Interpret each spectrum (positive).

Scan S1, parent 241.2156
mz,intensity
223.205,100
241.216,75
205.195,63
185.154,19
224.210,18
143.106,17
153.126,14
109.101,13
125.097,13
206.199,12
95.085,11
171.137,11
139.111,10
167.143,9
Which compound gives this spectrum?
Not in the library, but it fragments like delta-Tridecalactone (CCCCCCCCC1CCCC(=O)O1) offset by +28.0313 = +C2H4. Ion C15H29O2+, neutral C15H28O2. Treat the relationship as a lead only. RT 411 s.
Fragment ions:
- 95.085: C7H11+
- 109.101: C8H13+
- 125.097: C8H13O+
- 139.111: C9H15O+
- 143.106: C8H15O2+ (C7H14 lost)
- 153.126: C10H17O+ (C5H12O lost)
- 167.143: C11H19O+ (C4H10O lost)
- 171.137: C10H19O2+ (C5H10 lost)
- 185.154: C11H21O2+ (C4H8 lost)
- 205.195: C15H25+ (2 H2O lost)
- 223.205: C15H27O+ (H2O lost)
- 241.216: precursor

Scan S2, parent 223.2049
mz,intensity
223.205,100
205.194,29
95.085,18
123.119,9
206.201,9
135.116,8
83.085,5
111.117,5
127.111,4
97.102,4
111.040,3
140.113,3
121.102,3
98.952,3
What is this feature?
The ion is C15H27O+. (p = 1.00) May be an in-source fragment of S1. RT 414 s.
Fragment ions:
- 83.085: C6H11+
- 95.085: C7H11+
- 97.102: C7H13+
- 111.117: C8H15+
- 121.102: C9H13+
- 127.111: C8H15O+ (C7H12 lost)
- 135.116: C10H15+ (C5H12O lost)
- 205.194: C15H25+ (H2O lost)
- 223.205: precursor

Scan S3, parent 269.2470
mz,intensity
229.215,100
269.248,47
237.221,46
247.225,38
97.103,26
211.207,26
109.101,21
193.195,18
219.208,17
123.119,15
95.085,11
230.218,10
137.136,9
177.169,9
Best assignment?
The ion is C17H33O2+. (p = 0.93). RT 415 s.
Fragment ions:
- 95.085: C7H11+
- 109.101: C8H13+
- 193.195: C14H25+ (C3H8O2 lost)
- 211.207: C14H27O+ (C3H6O lost)
- 229.215: C14H29O2+ (C3H4 lost)
- 237.221: C16H29O+ (CH4O lost)
- 269.248: precursor

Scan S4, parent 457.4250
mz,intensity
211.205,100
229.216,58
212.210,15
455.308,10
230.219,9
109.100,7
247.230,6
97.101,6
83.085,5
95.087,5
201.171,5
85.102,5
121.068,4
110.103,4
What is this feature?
The ion is C28H57O4+. (p = 0.99). RT 422 s.
Fragment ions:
- 83.085: C6H11+
- 85.102: C6H13+
- 95.087: C7H11+
- 97.101: C7H13+
- 109.100: C8H13+
- 211.205: C14H27O+
- 229.216: C14H29O2+

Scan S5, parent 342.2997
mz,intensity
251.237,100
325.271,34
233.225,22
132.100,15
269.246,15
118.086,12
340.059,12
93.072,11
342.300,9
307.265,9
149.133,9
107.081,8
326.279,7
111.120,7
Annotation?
The ion is C20H40NO3+. (p = 0.99). RT 423 s.
Fragment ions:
- 149.133: C11H17+
- 233.225: C17H29+
- 251.237: C17H31O+ (C3H9NO2 lost)
- 269.246: C17H33O2+ (C3H7NO lost)
- 307.265: C20H35O2+ (H2O + NH3 lost)
- 325.271: C20H37O3+ (NH3 lost)
- 342.300: precursor

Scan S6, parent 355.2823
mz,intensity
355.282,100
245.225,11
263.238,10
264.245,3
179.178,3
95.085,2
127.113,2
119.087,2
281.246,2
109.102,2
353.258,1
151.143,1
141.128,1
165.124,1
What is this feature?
The ion is C21H39O4+. (p = 1.00). RT 426 s.
Fragment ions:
- 95.085: C7H11+
- 109.102: C8H13+
- 141.128: C9H17O+
- 179.178: C13H23+
- 245.225: C18H29+
- 263.238: C18H31O+ (C3H8O3 lost)
- 281.246: C18H33O2+ (C3H6O2 lost)
- 355.282: precursor

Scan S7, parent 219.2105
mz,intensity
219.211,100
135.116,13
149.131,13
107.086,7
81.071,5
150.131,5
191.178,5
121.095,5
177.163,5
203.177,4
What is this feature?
The ion is C16H27+. (p = 0.98). RT 432 s.
Fragment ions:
- 81.071: C6H9+
- 107.086: C8H11+
- 135.116: C10H15+ (C6H12 lost)
- 149.131: C11H17+ (C5H10 lost)
- 177.163: C13H21+ (C3H6 lost)
- 191.178: C14H23+ (C2H4 lost)
- 219.211: precursor

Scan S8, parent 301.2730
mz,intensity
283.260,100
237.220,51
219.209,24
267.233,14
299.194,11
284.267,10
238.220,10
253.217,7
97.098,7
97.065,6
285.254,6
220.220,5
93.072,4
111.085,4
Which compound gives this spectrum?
Ion C18H37O3+, likely [M+H]+ of C18H36O3; structure open. Class: Fatty Acyls. (p = 0.92). RT 433 s.
Fragment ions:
- 97.065: C6H9O+
- 219.209: C16H27+ (C2H10O3 lost)
- 237.220: C16H29O+ (C2H8O2 lost)
- 253.217: C16H29O2+ (C2H8O lost)
- 267.233: C17H31O2+ (CH6O lost)
- 283.260: C18H35O2+ (H2O lost)
Structure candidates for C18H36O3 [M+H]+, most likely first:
- ethyl 16-hydroxyhexadecanoate, CCOC(=O)CCCCCCCCCCCCCCCO (6%)
- ethyl 3-hydroxyhexadecanoate, CCCCCCCCCCCCCC(O)CC(=O)OCC (5%)
- not listed (89%)

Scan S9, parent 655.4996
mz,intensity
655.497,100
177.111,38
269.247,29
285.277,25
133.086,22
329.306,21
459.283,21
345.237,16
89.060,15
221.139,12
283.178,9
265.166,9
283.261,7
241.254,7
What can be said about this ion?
Ion C34H71O11+, likely [M+H]+ of C34H70O11; structure open. Class: Organooxygen compounds. (p = 0.90). RT 438 s.
Fragment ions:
- 89.060: C4H9O2+
- 133.086: C6H13O3+
- 177.111: C8H17O4+
- 221.139: C10H21O5+
- 241.254: C16H33O+
- 269.247: C17H33O2+
- 283.261: C18H35O2+
- 285.277: C18H37O2+
- 329.306: C20H41O3+
- 459.283: C20H43O11+
- 655.497: precursor
Structure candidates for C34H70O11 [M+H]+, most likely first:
- CCCCCCCCCCCCCCOCCOCCOCCOCCOCCOCCOCCOCCOCCOCCO (47%)
- not listed (53%)

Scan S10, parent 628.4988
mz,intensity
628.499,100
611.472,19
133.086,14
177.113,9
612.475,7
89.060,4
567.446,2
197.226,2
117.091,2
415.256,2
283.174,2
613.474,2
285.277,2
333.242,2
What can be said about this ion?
Ion C32H70NO10+, likely [M+NH4]+ of C32H66O10; structure open. Class: Organooxygen compounds. (p = 0.96). RT 439 s.
Fragment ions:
- 89.060: C4H9O2+
- 117.091: C6H13O2+
- 133.086: C6H13O3+
- 177.113: C8H17O4+
- 197.226: C14H29+
- 283.174: C12H27O7+
- 285.277: C18H37O2+
- 333.242: C21H33O3+
- 415.256: C18H39O10+
- 567.446: C30H63O9+ (C2H7NO lost)
- 611.472: C32H67O10+ (NH3 lost)
- 628.499: precursor
Structure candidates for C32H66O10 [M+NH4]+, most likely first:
- CCCCCCCCCCCCCCOCCOCCOCCOCCOCCOCCOCCOCCOCCO (47%)
- not listed (53%)

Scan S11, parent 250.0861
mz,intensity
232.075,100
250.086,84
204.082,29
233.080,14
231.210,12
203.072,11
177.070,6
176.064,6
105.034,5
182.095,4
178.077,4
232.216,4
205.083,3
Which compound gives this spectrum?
The ion is C16H12NO2+. (p = 1.00). RT 442 s.
Fragment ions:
- 105.034: C7H5O+
- 177.070: C14H9+ (C2H3NO2 lost)
- 204.082: C15H10N+ (CH2O2 lost)
- 232.075: C16H10NO+ (H2O lost)
- 250.086: precursor

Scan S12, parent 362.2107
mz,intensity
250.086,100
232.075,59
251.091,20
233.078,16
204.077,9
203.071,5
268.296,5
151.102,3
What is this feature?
Putatively Octocrylene (C24H27NO2, [M+H]+): CCCCC(CC)COC(=O)C(C#N)=C(c1ccccc1)c1ccccc1. Class: Benzenoids > Benzene and substituted derivatives. RT 442 s.
Fragment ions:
- 232.075: C16H10NO+ (piece *C(=O)C(C#N)=C(c1ccccc1)c1ccccc1)
- 250.086: C16H12NO2+ (piece *OC(=O)C(C#N)=C(c1ccccc1)c1ccccc1)

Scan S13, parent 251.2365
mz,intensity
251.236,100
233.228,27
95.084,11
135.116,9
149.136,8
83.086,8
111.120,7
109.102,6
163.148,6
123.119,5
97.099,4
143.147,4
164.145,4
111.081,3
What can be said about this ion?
The ion is C17H31O+. (p = 1.00). RT 453 s.
Fragment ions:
- 83.086: C6H11+
- 95.084: C7H11+
- 109.102: C8H13+
- 111.081: C7H11O+
- 135.116: C10H15+
- 163.148: C12H19+ (C5H12O lost)
- 233.228: C17H29+ (H2O lost)
- 251.236: precursor

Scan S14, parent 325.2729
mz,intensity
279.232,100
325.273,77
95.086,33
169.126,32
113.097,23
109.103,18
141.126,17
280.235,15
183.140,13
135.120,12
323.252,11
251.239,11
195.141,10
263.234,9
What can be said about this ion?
The ion is C20H37O3+. (p = 0.94). RT 454 s.
Fragment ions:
- 95.086: C7H11+
- 113.097: C7H13O+
- 141.126: C9H17O+
- 279.232: C18H31O2+ (C2H6O lost)
- 325.273: precursor

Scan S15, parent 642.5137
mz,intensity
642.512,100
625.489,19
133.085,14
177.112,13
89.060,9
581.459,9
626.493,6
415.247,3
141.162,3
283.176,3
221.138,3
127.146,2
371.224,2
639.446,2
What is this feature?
Ion C33H72NO10+, likely [M+NH4]+ of C33H68O10; structure open. Class: Organooxygen compounds. (p = 0.94). RT 459 s.
Fragment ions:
- 89.060: C4H9O2+
- 133.085: C6H13O3+
- 177.112: C8H17O4+
- 221.138: C10H21O5+
- 283.176: C12H27O7+
- 371.224: C16H35O9+
- 581.459: C31H65O9+ (C2H7NO lost)
- 625.489: C33H69O10+ (NH3 lost)
- 642.512: precursor
Structure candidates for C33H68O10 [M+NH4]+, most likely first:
- CCCCCCCCCCCCCCCOCCOCCOCCOCCOCCOCCOCCOCCOCCO (28%)
- not listed (72%)

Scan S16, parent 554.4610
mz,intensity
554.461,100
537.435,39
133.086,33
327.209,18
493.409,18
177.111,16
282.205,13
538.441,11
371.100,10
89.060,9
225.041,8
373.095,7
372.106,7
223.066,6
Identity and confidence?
The ion is C29H64NO8+. This ion alone may not settle the call. (p = 0.91). RT 463 s.
Fragment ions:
- 282.205: C16H28NO3+
- 493.409: C27H57O7+ (C2H7NO lost)
- 537.435: C29H61O8+ (NH3 lost)
- 554.461: precursor

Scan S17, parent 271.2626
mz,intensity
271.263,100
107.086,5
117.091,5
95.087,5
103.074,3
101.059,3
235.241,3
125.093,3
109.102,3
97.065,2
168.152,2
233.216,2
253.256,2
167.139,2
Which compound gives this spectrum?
The ion is C17H35O2+. Class: Fatty Acyls. (p = 1.00). RT 473 s.
Fragment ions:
- 95.087: C7H11+
- 97.065: C6H9O+
- 101.059: C5H9O2+
- 103.074: C5H11O2+
- 107.086: C8H11+
- 109.102: C8H13+
- 117.091: C6H13O2+
- 235.241: C17H31+ (2 H2O lost)
- 271.263: precursor
Structure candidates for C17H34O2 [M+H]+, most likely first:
- Methyl hexadecanoate, CCCCCCCCCCCCCCCC(=O)OC (34%)
- not listed (66%)

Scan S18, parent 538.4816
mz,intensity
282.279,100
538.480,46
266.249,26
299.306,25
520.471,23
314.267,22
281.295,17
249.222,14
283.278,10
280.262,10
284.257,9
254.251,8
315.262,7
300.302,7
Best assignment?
The ion is C33H64NO4+. (p = 0.99). RT 505 s.
Fragment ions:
- 249.222: C17H29O+
- 266.249: C17H32NO+
- 280.262: C18H34NO+
- 282.279: C18H36NO+
- 284.257: C17H34NO2+
- 314.267: C18H36NO3+
- 520.471: C33H62NO3+ (H2O lost)
- 538.480: precursor

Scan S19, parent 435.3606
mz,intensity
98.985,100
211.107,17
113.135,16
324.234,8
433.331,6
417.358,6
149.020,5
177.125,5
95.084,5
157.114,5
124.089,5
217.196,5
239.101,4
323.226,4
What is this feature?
[M+H]+ of C24H51O4P: Tris(2-ethylhexyl)phosphate, CCCCC(CC)COP(=O)(OCC(CC)CCCC)OCC(CC)CCCC, or an isomer much like it. Class: Organic phosphoric acids and derivatives. (p = 0.93). RT 541 s.
Fragment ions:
- 98.985: H4O4P+
- 217.196: C16H25+
Structure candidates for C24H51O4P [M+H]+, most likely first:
- Tris(2-ethylhexyl)phosphate, CCCCC(CC)COP(=O)(OCC(CC)CCCC)OCC(CC)CCCC (43%)
- not listed (57%)

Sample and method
Source: Homo sapiens
Mass spectrometer: maXis
Preparation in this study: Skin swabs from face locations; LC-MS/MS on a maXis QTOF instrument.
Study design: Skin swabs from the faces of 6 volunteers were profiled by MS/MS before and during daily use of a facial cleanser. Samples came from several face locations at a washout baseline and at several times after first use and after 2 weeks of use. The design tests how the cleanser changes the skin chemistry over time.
Material: facial skin swab
Time: day 14, 88 hours after use
Treatment: Colgate facial cleanser
Dataset: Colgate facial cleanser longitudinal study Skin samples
